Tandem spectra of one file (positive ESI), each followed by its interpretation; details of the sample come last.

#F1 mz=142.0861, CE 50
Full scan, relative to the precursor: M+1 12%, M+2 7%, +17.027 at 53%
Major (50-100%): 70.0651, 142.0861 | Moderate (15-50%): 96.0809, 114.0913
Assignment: The ion is C7H12NO2+. Estimated probability 1.00. Elutes at 1121 s.
Possible structures for C7H11NO2 [M+H]+ (probability): CC1OC(=O)C2CCCN12 18% | none of these 82%

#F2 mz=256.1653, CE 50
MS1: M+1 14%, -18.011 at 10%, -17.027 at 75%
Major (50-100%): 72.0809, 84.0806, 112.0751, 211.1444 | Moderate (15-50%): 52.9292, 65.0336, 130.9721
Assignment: Peaks explained: 211.1444 C11H19N2O2+, 112.0751 C6H10NO+, 84.0806 C5H10N+, 72.0809 C4H10N+. Best ion formula, uncertain: C12H22N3O3+. Likely class: Carboxylic acids and derivatives. Estimated probability 0.68. Elutes at 1123 s.

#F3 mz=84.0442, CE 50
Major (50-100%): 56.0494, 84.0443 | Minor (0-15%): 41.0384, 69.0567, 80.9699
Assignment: The ion is C4H6NO+. Estimated probability 1.00. Elutes at 1124 s.

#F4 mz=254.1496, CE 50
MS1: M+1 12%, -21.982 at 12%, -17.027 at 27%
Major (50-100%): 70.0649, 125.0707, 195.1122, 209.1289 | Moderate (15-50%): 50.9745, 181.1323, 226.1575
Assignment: Assigned ions: 195.1122 C10H15N2O2+, 125.0707 C6H9N2O+. The ion is C12H20N3O3+. Likely class: Carboxylic acids and derivatives. Estimated probability 0.92. Elutes at 1134 s.

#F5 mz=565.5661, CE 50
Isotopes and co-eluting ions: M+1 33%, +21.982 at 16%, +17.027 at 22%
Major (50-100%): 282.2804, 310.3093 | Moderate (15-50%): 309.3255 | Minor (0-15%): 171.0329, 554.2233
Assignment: Fragments: 310.3093 C20H40NO+, 309.3255 C20H41N2+. The ion is C36H73N2O2+. Estimated probability 0.93. Elutes at 1134 s.
Possible structures for C36H72N2O2 [M+H]+ (probability): N-[2-(hexadecanoylamino)ethyl]octadecanamide, CCCCCCCCCCCCCCCCCC(=O)NCCNC(=O)CCCCCCCCCCCCCCC 37% | N-[4-(hexadecanoylamino)butyl]hexadecanamide, CCCCCCCCCCCCCCCC(=O)NCCCCNC(=O)CCCCCCCCCCCCCCC 8% | none of these 55%

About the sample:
Organism: Escherichia coli
Instrument: Thermo Orbitrap Exploris 240
Sample metadata: material: culture supernatant; strain: clinical isolate; time: 2 h; dose: 4x MIC; timepoint: 2h; treatment: 4MIC CZA - 0MIC TGC
Data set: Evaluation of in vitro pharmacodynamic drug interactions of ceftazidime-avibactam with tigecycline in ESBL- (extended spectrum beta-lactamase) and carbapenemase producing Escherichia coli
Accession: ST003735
